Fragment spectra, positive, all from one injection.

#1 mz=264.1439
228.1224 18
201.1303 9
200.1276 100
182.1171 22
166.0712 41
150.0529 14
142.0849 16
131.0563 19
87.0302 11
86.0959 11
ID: Likely formula C11H21NO6 ([M+H]+, ion C11H22NO6+). Estimated probability 0.94. RT = 0.4 min.
Peaks:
- 86.0959 C5H12N+ (C6H10O6 lost)
- 142.0849 C7H12NO2+ (C4H10O4 lost)
- 150.0529 C8H8NO2+ (C3H14O4 lost)
- 166.0712 C5H12NO5+ (C6H10O lost)
- 182.1171 C10H16NO2+ (CH6O4 lost)
- 200.1276 C10H18NO3+ (CH2O2 + H2O lost)
- 228.1224 C11H18NO4+ (2 H2O lost)
Structure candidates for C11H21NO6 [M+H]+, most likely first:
- CC(C)CC(NCC(=O)C(O)C(O)CO)C(=O)O (0.12)
- CC(C)CC(NCC1(O)OCC(O)C1O)C(=O)O (in silico) (0.11)
- other (0.77)

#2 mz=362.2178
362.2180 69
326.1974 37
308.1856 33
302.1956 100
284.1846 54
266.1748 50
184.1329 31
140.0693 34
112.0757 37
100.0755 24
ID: Likely formula C17H31NO7 ([M+H]+, ion C17H32NO7+). Estimated probability 0.96. RT = 3.1 min.
Peaks:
- 100.0755 C5H10NO+
- 112.0757 C6H10NO+
- 140.0693 C7H10NO2+
- 184.1329 C10H18NO2+ (C7H14O5 lost)
- 266.1748 C15H24NO3+ (C2H8O4 lost)
- 284.1846 C15H26NO4+ (C2H6O3 lost)
- 302.1956 C15H28NO5+ (C2H4O2 lost)
- 308.1856 C17H26NO4+ (3 H2O lost)
- 326.1974 C17H28NO5+ (2 H2O lost)
- 362.2180 C17H32NO7+ precursor

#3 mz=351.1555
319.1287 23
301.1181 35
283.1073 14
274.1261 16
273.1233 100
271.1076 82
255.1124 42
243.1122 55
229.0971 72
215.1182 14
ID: Likely formula C17H22N2O6 ([M+H]+, ion C17H23N2O6+). Estimated probability 0.94. RT = 3.1 min.
Peaks:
- 215.1182 C13H15N2O+ (C4H8O5 lost)
- 229.0971 C13H13N2O2+ (C4H10O4 lost)
- 243.1122 C14H15N2O2+ (C3H8O4 lost)
- 255.1124 C15H15N2O2+ (C2H8O4 lost)
- 271.1076 C15H15N2O3+ (C2H8O3 lost)
- 273.1233 C15H17N2O3+ (C2H6O3 lost)
- 283.1073 C16H15N2O3+ (CH8O3 lost)
- 301.1181 C16H17N2O4+ (CH6O2 lost)
- 319.1287 C16H19N2O5+ (CH4O lost)

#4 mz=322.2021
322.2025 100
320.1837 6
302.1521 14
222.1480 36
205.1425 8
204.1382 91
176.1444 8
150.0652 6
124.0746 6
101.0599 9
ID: The ion is C18H28NO4+. Estimated probability 1.00. RT = 3.3 min.
Peaks:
- 101.0599 C5H9O2+
- 124.0746 C7H10NO+ (C11H18O3 lost)
- 176.1444 C12H18N+ (C6H10O4 lost)
- 204.1382 C13H18NO+ (C5H10O3 lost)
- 222.1480 C13H20NO2+ (C5H8O2 lost)
- 322.2025 C18H28NO4+ precursor

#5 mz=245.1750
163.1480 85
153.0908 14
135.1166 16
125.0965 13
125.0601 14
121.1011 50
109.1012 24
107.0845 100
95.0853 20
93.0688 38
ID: Likely formula C13H24O4 ([M+H]+, ion C13H25O4+). Estimated probability 0.95. RT = 3.4 min.
Peaks:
- 93.0688 C7H9+ (C6H16O4 lost)
- 95.0853 C7H11+ (C6H14O4 lost)
- 107.0845 C8H11+ (C5H14O4 lost)
- 109.1012 C8H13+ (C5H12O4 lost)
- 121.1011 C9H13+ (C4H12O4 lost)
- 125.0601 C7H9O2+ (C6H16O2 lost)
- 125.0965 C8H13O+ (C5H12O3 lost)
- 135.1166 C10H15+ (C3H10O4 lost)
- 163.1480 C12H19+ (CH6O4 lost)

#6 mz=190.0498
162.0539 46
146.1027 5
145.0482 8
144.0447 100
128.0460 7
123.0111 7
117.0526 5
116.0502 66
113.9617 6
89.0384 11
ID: Likely formula C10H7NO3 ([M+H]+, ion C10H8NO3+). Class: Quinolines and derivatives. Estimated probability 0.92. RT = 3.4 min.
Peaks:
- 89.0384 C7H5+ (C3H3NO3 lost)
- 116.0502 C8H6N+ (C2H2O3 lost)
- 144.0447 C9H6NO+ (CH2O2 lost)
- 162.0539 C9H8NO2+ (CO lost)
Structure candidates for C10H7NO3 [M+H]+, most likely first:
- Kynurenic acid, O=C(O)c1cc(=O)c2ccccc2[nH]1 (0.46)
- 8-hydroxy-2-quinolinecarboxylic acid, O=C(O)c1ccc2cccc(O)c2n1 (0.05)
- other (0.49)

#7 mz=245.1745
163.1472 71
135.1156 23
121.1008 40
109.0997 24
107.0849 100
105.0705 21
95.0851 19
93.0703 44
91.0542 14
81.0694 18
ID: Likely formula C13H24O4 ([M+H]+, ion C13H25O4+). Estimated probability 0.93. RT = 3.4 min.
Peaks:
- 81.0694 C6H9+ (C7H16O4 lost)
- 91.0542 C7H7+ (C6H18O4 lost)
- 93.0703 C7H9+ (C6H16O4 lost)
- 95.0851 C7H11+ (C6H14O4 lost)
- 105.0705 C8H9+ (C5H16O4 lost)
- 107.0849 C8H11+ (C5H14O4 lost)
- 109.0997 C8H13+ (C5H12O4 lost)
- 121.1008 C9H13+ (C4H12O4 lost)
- 135.1156 C10H15+ (C3H10O4 lost)
- 163.1472 C12H19+ (CH6O4 lost)

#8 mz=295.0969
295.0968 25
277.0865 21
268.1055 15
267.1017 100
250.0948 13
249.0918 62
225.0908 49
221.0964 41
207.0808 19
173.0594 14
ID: The ion is C18H15O4+. Estimated probability 1.00. RT = 3.7 min.
Peaks:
- 173.0594 C11H9O2+ (C7H6O2 lost)
- 207.0808 C15H11O+ (C3H4O3 lost)
- 221.0964 C16H13O+ (C2H2O3 lost)
- 225.0908 C15H13O2+ (C3H2O2 lost)
- 249.0918 C17H13O2+ (CH2O2 lost)
- 267.1017 C17H15O3+ (CO lost)
- 277.0865 C18H13O3+ (H2O lost)
- 295.0968 C18H15O4+ precursor

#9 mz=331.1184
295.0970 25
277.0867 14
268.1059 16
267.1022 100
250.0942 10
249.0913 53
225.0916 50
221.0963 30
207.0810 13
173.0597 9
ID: Likely formula C18H18O6 ([M+H]+, ion C18H19O6+). Estimated probability 1.00. RT = 3.7 min.
Peaks:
- 173.0597 C11H9O2+ (C7H10O4 lost)
- 207.0810 C15H11O+ (C3H8O5 lost)
- 221.0963 C16H13O+ (C2H6O5 lost)
- 225.0916 C15H13O2+ (C3H6O4 lost)
- 249.0913 C17H13O2+ (CH6O4 lost)
- 267.1022 C17H15O3+ (CH2O2 + H2O lost)
- 277.0867 C18H13O3+ (3 H2O lost)
- 295.0970 C18H15O4+ (2 H2O lost)

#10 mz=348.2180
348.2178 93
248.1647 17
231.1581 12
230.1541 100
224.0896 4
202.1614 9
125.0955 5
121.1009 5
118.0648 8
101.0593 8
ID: The ion is C20H30NO4+. Estimated probability 0.99. RT = 3.8 min.
Peaks:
- 101.0593 C5H9O2+
- 118.0648 C8H8N+
- 121.1009 C9H13+
- 125.0955 C8H13O+
- 230.1541 C15H20NO+ (C5H10O3 lost)
- 248.1647 C15H22NO2+ (C5H8O2 lost)
- 348.2178 C20H30NO4+ precursor

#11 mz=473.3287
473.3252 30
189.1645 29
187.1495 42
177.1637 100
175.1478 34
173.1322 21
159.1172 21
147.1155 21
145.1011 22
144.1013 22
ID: The ion is C29H45O5+. Estimated probability 0.95. RT = 5.0 min.
Peaks:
- 145.1011 C11H13+
- 147.1155 C11H15+
- 159.1172 C12H15+
- 173.1322 C13H17+
- 175.1478 C13H19+
- 177.1637 C13H21+
- 187.1495 C14H19+
- 189.1645 C14H21+
- 473.3252 C29H45O5+ precursor

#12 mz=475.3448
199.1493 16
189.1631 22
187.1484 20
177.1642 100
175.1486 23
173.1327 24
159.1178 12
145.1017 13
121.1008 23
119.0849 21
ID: Likely formula C29H46O5 ([M+H]+, ion C29H47O5+). Estimated probability 0.92. RT = 5.1 min.
Peaks:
- 119.0849 C9H11+
- 121.1008 C9H13+
- 145.1017 C11H13+
- 159.1178 C12H15+
- 173.1327 C13H17+
- 175.1486 C13H19+
- 177.1642 C13H21+
- 187.1484 C14H19+
- 189.1631 C14H21+
- 199.1493 C15H19+

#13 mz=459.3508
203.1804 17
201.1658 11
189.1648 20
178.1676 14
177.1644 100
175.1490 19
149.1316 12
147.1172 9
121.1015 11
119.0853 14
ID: Likely formula C29H46O4 ([M+H]+, ion C29H47O4+). Estimated probability 0.93. RT = 5.7 min.
Peaks:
- 119.0853 C9H11+
- 121.1015 C9H13+
- 147.1172 C11H15+
- 149.1316 C11H17+
- 175.1490 C13H19+
- 177.1644 C13H21+
- 189.1648 C14H21+
- 203.1804 C15H23+

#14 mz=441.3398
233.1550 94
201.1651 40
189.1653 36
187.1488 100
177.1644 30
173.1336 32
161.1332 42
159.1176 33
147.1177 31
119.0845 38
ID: The ion is C29H45O3+. Estimated probability 1.00. RT = 6.0 min.
Peaks:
- 119.0845 C9H11+
- 147.1177 C11H15+
- 159.1176 C12H15+
- 161.1332 C12H17+
- 173.1336 C13H17+
- 177.1644 C13H21+
- 187.1488 C14H19+
- 189.1653 C14H21+
- 201.1651 C15H21+
- 233.1550 C15H21O2+

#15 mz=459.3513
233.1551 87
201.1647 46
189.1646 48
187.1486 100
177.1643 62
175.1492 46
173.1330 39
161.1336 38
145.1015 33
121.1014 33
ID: Likely formula C29H46O4 ([M+H]+, ion C29H47O4+). Estimated probability 0.98. RT = 6.1 min.
Peaks:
- 121.1014 C9H13+
- 145.1015 C11H13+
- 161.1336 C12H17+
- 173.1330 C13H17+
- 175.1492 C13H19+
- 177.1643 C13H21+
- 187.1486 C14H19+
- 189.1646 C14H21+
- 201.1647 C15H21+
- 233.1551 C15H21O2+

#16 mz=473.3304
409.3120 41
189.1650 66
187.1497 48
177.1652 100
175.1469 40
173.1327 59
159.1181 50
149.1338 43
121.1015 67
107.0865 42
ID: Likely formula C29H44O5 ([M+H]+, ion C29H45O5+). Estimated probability 0.91. RT = 6.2 min.
Peaks:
- 107.0865 C8H11+
- 121.1015 C9H13+
- 149.1338 C11H17+
- 159.1181 C12H15+
- 173.1327 C13H17+
- 175.1469 C13H19+
- 177.1652 C13H21+
- 187.1497 C14H19+
- 189.1650 C14H21+
- 409.3120 C28H41O2+ (CH2O2 + H2O lost)

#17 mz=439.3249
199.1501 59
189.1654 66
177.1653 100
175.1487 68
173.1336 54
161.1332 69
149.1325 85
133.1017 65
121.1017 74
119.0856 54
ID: The ion is C29H43O3+. Estimated probability 1.00. RT = 6.5 min.
Peaks:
- 119.0856 C9H11+
- 121.1017 C9H13+
- 133.1017 C10H13+
- 149.1325 C11H17+
- 161.1332 C12H17+
- 173.1336 C13H17+
- 175.1487 C13H19+
- 177.1653 C13H21+
- 189.1654 C14H21+
- 199.1501 C15H19+

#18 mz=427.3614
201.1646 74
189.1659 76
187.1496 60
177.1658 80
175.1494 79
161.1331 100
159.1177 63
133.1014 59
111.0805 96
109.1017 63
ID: The ion is C29H47O2+. Estimated probability 1.00. RT = 6.7 min.
Peaks:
- 109.1017 C8H13+
- 111.0805 C7H11O+
- 133.1014 C10H13+
- 159.1177 C12H15+
- 161.1331 C12H17+
- 175.1494 C13H19+
- 187.1496 C14H19+
- 201.1646 C15H21+

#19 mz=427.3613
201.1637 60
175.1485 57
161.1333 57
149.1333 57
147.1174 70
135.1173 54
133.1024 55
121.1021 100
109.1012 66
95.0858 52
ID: The ion is C29H47O2+. Estimated probability 1.00. RT = 7.2 min.
Peaks:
- 95.0858 C7H11+
- 109.1012 C8H13+
- 121.1021 C9H13+
- 133.1024 C10H13+
- 135.1173 C10H15+
- 147.1174 C11H15+
- 149.1333 C11H17+
- 161.1333 C12H17+
- 175.1485 C13H19+
- 201.1637 C15H21+

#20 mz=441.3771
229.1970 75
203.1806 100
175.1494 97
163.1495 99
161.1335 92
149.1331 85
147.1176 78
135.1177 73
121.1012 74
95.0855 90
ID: The ion is C30H49O2+. Estimated probability 1.00. RT = 7.2 min.
Peaks:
- 95.0855 C7H11+
- 121.1012 C9H13+
- 135.1177 C10H15+
- 147.1176 C11H15+
- 149.1331 C11H17+
- 161.1335 C12H17+
- 163.1495 C12H19+
- 175.1494 C13H19+
- 203.1806 C15H23+
- 229.1970 C17H25+

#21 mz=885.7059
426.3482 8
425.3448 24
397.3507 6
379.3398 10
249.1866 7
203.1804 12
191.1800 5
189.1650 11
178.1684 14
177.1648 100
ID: The ion is C58H93O6+. Estimated probability 0.93. RT = 7.4 min.
Peaks:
- 177.1648 C13H21+
- 189.1650 C14H21+
- 191.1800 C14H23+
- 203.1804 C15H23+
- 249.1866 C16H25O2+
- 425.3448 C29H45O2+

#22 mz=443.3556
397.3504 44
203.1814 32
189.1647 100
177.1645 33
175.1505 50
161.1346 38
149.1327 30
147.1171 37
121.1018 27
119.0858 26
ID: The ion is C29H47O3+. Estimated probability 0.99. RT = 7.6 min.
Peaks:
- 119.0858 C9H11+
- 121.1018 C9H13+
- 147.1171 C11H15+
- 149.1327 C11H17+
- 177.1645 C13H21+
- 189.1647 C14H21+
- 203.1814 C15H23+
- 397.3504 C28H45O+ (CH2O2 lost)
Structure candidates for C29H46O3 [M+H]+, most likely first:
- CC(=O)C1CCC2(C=O)CCC3(C)C(CCC4C5(C)CCC(O)C(C)(C)C5CCC43C)C12 (0.19)
- C=C(C)C1CCC2(C(=O)O)CCC3C(CCC4C3(C)CCC3C(C)(C)C(O)CCC34C)C12 (0.08)
- other (0.73)

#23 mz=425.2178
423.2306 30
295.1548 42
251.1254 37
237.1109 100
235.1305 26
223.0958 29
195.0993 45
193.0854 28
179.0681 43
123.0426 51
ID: Likely formula C20H34O8 ([M+Na]+, ion C20H34NaO8+). Estimated probability 0.90. RT = 10.9 min.
Peaks:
- 295.1548 C16H23O5+ (C4H11NaO3 lost)

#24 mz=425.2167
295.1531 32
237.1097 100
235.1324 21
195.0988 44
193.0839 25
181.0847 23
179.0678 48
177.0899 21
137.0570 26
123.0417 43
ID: Likely formula C20H34O8 ([M+Na]+, ion C20H34NaO8+). Estimated probability 0.90. RT = 11.4 min.
Peaks:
- 123.0417 C5H8NaO2+
- 137.0570 C6H10NaO2+
- 195.0988 C9H16NaO3+

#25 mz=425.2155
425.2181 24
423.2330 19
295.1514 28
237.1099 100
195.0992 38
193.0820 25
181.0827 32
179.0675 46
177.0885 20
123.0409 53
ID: Likely formula C20H34O8 ([M+Na]+, ion C20H34NaO8+). Estimated probability 0.90. RT = 11.9 min.
Peaks:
- 123.0409 C5H8NaO2+
- 177.0885 C9H14NaO2+
- 179.0675 C8H12NaO3+
- 181.0827 C8H14NaO3+
- 193.0820 C9H14NaO3+
- 425.2181 C20H34NaO8+ precursor

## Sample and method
Organism or sample type: Ceratotherium simum simum
Acquired on: maXis
Preparation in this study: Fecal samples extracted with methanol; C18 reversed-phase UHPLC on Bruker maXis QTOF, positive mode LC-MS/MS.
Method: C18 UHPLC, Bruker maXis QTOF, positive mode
Material: feces
Extract: methanol
Title: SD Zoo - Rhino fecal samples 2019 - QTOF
